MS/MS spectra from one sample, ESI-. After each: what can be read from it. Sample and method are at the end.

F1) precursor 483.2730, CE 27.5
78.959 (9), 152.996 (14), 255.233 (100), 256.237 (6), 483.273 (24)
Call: [M-H]- of LPG 16:0, C22H45O9P (rule-based lipid annotation). The spectrum gives chain length, not branching or attachment site.
Assigned peaks: 78.959: O3P- | 152.996: C3H6O5P- | 255.233: C16H31O2- | 483.273: C22H44O9P- (precursor)

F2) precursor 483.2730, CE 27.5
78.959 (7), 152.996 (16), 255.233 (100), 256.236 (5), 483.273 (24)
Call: lysophosphatidylglycerol; LPG 16:0; C22H45O9P; [M-H]-.
Assigned peaks: 78.959: O3P- | 152.996: C3H6O5P- | 255.233: C16H31O2- | 483.273: C22H44O9P- (precursor)

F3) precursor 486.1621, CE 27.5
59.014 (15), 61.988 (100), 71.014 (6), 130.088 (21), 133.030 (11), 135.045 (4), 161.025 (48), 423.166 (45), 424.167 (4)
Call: The ion is best explained as C21H28NO12-.
Assigned peaks: 59.014: C2H3O2- | 71.014: C3H3O2- | 130.088: C6H12NO2- | 133.030: C8H5O2- | 161.025: C9H5O3-

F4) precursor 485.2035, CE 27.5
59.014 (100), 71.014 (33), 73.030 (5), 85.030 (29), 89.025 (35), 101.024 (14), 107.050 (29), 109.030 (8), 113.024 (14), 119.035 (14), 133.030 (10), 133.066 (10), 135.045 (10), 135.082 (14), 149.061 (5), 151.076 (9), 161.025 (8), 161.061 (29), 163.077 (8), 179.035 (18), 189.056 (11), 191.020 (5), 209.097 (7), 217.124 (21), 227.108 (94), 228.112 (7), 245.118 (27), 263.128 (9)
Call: The ion is C23H33O11-. (p = 0.97).
Assigned peaks: 59.014: C2H3O2- | 71.014: C3H3O2- | 73.030: C3H5O2- | 85.030: C4H5O2- | 89.025: C3H5O3- | 101.024: C4H5O3- | 107.050: C7H7O- | 109.030: C6H5O2- | 113.024: C5H5O3- | 119.035: C4H7O4- | 133.030: C8H5O2- | 133.066: C9H9O- | 135.045: C8H7O2- | 135.082: C9H11O- | 149.061: C9H9O2- | 151.076: C9H11O2- | 161.025: C9H5O3- | 161.061: C10H9O2- | 163.077: C10H11O2- | 179.035: C9H7O4- | 189.056: C11H9O3- | 191.020: C6H7O7- | 209.097: C15H13O- | 217.124: C14H17O2- | 227.108: C15H15O2- | 245.118: C15H17O3-

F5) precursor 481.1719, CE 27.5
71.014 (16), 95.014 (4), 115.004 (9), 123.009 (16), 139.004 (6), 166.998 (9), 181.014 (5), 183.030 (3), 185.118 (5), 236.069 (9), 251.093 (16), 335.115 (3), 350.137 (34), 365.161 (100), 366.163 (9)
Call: Best ion formula, uncertain: C23H29O11-. (p = 0.53).
Assigned peaks: 71.014: C3H3O2- | 115.004: C4H3O4- | 181.014: C8H5O5- | 185.118: C10H17O3- | 251.093: C13H15O5- | 350.137: C18H22O7-• | 365.161: C19H25O7-

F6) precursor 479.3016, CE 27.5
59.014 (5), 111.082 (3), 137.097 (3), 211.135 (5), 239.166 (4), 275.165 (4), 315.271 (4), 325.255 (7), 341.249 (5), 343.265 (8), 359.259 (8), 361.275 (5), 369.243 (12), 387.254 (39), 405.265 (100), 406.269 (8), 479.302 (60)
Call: The ion is C27H43O7-. (p = 0.99).
Assigned peaks: 59.014: C2H3O2- | 211.135: C12H19O3- | 239.166: C14H23O3- | 275.165: C17H23O3- | 325.255: C23H33O- | 341.249: C23H33O2- | 343.265: C23H35O2- | 359.259: C23H35O3- | 361.275: C23H37O3- | 369.243: C24H33O3- | 387.254: C24H35O4- loss of C3H8O3 | 405.265: C24H37O5- loss of C3H6O2 | 479.302: C27H43O7- (precursor)

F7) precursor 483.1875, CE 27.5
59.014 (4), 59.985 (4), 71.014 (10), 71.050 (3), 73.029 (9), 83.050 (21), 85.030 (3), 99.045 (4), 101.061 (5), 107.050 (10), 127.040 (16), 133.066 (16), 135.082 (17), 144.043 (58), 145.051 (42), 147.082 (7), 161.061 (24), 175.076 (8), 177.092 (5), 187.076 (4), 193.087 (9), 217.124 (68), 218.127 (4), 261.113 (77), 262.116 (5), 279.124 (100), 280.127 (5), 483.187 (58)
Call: C23H31O11-; most likely C23H32O11 as [M-H]-. No structure assigned. (p = 0.98).
Assigned peaks: 59.014: C2H3O2- | 71.014: C3H3O2- | 73.029: C3H5O2- | 83.050: C5H7O- | 101.061: C5H9O2- | 107.050: C7H7O- | 127.040: C6H7O3- | 133.066: C9H9O- | 135.082: C9H11O- | 145.051: C6H9O4- | 147.082: C10H11O- | 161.061: C10H9O2- | 175.076: C11H11O2- | 177.092: C11H13O2- | 193.087: C11H13O3- | 217.124: C14H17O2- | 261.113: C15H17O4- | 279.124: C15H19O5- | 483.187: C23H31O11- (precursor)

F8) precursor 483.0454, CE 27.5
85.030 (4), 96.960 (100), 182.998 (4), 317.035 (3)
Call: No annotation.

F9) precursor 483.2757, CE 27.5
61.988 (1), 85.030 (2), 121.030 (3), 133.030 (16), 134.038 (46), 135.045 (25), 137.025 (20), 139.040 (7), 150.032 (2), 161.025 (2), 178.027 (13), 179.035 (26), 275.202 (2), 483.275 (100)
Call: C29H39O6-; most likely C29H40O6 as [M-H]-. No structure assigned. (p = 0.99).
Assigned peaks: 121.030: C7H5O2- | 133.030: C8H5O2- | 134.038: C8H6O2-• | 135.045: C8H7O2- | 137.025: C7H5O3- | 139.040: C7H7O3- | 161.025: C9H5O3- | 178.027: C9H6O4-• | 179.035: C9H7O4- | 275.202: C18H27O2- | 483.275: C29H39O6- (precursor)

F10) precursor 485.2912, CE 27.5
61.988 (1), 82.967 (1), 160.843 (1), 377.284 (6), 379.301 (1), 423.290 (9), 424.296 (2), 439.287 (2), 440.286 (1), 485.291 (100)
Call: The ion is C29H41O6-. (p = 0.99).
Assigned peaks: 379.301: C27H39O- | 423.290: C28H39O3- loss of CH2O3 | 439.287: C28H39O4- loss of CH2O2 | 485.291: C29H41O6- (precursor)

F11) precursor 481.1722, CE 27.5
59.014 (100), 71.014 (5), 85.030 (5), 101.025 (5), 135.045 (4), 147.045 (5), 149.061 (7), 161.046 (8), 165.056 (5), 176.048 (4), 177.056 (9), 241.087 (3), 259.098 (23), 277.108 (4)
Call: Level 3: related to the [M+CH3COO]- ion of 2-[(4-hydroxy-3,5-dimethoxyphenyl)methoxy]-6-(hydroxymethyl)oxane-3,4,5-triol, COc1cc(COC2OC(CO)C(O)C(O)C2O)cc(OC)c1O, with +C6H4 (+76.0313 Da). So [M+CH3COO]- of C21H26O9. Treat the relationship as a lead only.
Assigned peaks: 59.014: C2H3O2- | 71.014: C3H3O2- | 85.030: C4H5O2- | 101.025: C4H5O3- | 135.045: C8H7O2- | 147.045: C9H7O2- | 149.061: C9H9O2- | 161.046: C6H9O5- | 177.056: C10H9O3- | 259.098: C15H15O4-

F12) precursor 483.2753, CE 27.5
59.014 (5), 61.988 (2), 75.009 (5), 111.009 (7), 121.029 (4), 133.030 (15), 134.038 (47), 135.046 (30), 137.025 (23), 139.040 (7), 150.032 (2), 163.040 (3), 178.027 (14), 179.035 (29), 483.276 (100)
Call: C29H39O6-; most likely C29H40O6 as [M-H]-. No structure assigned. Likely class: Prenol lipids. (p = 0.99).
Assigned peaks: 59.014: C2H3O2- | 75.009: C2H3O3- | 111.009: C5H3O3- | 121.029: C7H5O2- | 133.030: C8H5O2- | 134.038: C8H6O2-• | 135.046: C8H7O2- | 137.025: C7H5O3- | 139.040: C7H7O3- | 163.040: C9H7O3- | 178.027: C9H6O4-• | 179.035: C9H7O4- | 483.276: C29H39O6- (precursor)

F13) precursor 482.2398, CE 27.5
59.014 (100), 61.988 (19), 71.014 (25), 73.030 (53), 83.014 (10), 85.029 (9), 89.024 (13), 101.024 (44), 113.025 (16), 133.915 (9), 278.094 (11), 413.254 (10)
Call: Formula only (level 4): ion C24H36NO9-; adduct uncertain.
Assigned peaks: 59.014: C2H3O2- | 71.014: C3H3O2- | 73.030: C3H5O2- | 83.014: C4H3O2- | 85.029: C4H5O2- | 89.024: C3H5O3- | 101.024: C4H5O3- | 113.025: C5H5O3-

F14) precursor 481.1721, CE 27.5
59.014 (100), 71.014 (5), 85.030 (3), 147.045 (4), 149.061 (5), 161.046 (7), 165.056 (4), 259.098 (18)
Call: C23H29O11-; most likely C23H30O11 as [M-H]-. No structure assigned. (p = 0.96).
Assigned peaks: 59.014: C2H3O2- | 71.014: C3H3O2- | 147.045: C9H7O2- | 149.061: C9H9O2- | 161.046: C6H9O5- | 259.098: C15H15O4-

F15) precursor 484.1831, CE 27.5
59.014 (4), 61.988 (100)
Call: No annotation.

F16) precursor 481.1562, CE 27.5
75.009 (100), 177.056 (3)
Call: Precursor ion composition C19H29O14-; no structure assigned.
Assigned peaks: 75.009: C2H3O3-

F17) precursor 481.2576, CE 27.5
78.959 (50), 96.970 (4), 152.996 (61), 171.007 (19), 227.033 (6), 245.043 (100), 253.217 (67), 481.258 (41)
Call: LPG 16:1, C22H43O9P, [M-H]-; lysophosphatidylglycerol by its class-specific fragments.
Assigned peaks: 78.959: O3P- | 96.970: H2O4P- | 152.996: C3H6O5P- | 171.007: C3H8O6P- | 227.033: C6H12O7P- | 245.043: C6H14O8P- | 253.217: C16H29O2- | 481.258: C22H42O9P- (precursor)

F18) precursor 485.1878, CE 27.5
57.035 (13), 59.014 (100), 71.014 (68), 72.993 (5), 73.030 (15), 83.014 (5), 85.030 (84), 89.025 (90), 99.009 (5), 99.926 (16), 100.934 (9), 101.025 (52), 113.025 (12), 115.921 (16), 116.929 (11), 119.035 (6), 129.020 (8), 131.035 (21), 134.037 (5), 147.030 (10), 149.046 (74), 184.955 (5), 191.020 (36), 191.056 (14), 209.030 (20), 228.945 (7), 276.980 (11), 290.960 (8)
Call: Best ion formula, uncertain: C19H33O14-. (p = 0.66).
Assigned peaks: 57.035: C3H5O- | 59.014: C2H3O2- | 71.014: C3H3O2- | 72.993: C2HO3- | 73.030: C3H5O2- | 83.014: C4H3O2- | 85.030: C4H5O2- | 89.025: C3H5O3- | 99.009: C4H3O3- | 101.025: C4H5O3- | 113.025: C5H5O3- | 119.035: C4H7O4- | 129.020: C5H5O4- | 131.035: C5H7O4- | 147.030: C5H7O5- | 149.046: C5H9O5- | 191.020: C6H7O7- | 191.056: C7H11O6- | 209.030: C6H9O8-

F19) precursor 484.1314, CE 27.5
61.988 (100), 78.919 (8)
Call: Not annotated.

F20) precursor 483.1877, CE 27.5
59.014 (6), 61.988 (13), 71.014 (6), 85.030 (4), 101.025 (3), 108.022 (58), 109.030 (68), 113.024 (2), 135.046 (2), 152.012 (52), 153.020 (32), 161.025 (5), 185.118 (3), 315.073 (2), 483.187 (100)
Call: The ion is C23H31O11-. (p = 0.97).
Assigned peaks: 59.014: C2H3O2- | 71.014: C3H3O2- | 85.030: C4H5O2- | 108.022: C6H4O2-• | 109.030: C6H5O2- | 152.012: C7H4O4-• | 153.020: C7H5O4- | 161.025: C9H5O3- | 185.118: C10H17O3- | 483.187: C23H31O11- (precursor)

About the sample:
Organism listed for the study: Leonurus japonicus
Mass spectrometer: Q Exactive
Data set: Reference metabolome of Leonurus japonicus, several tissues, redundant spectra removed
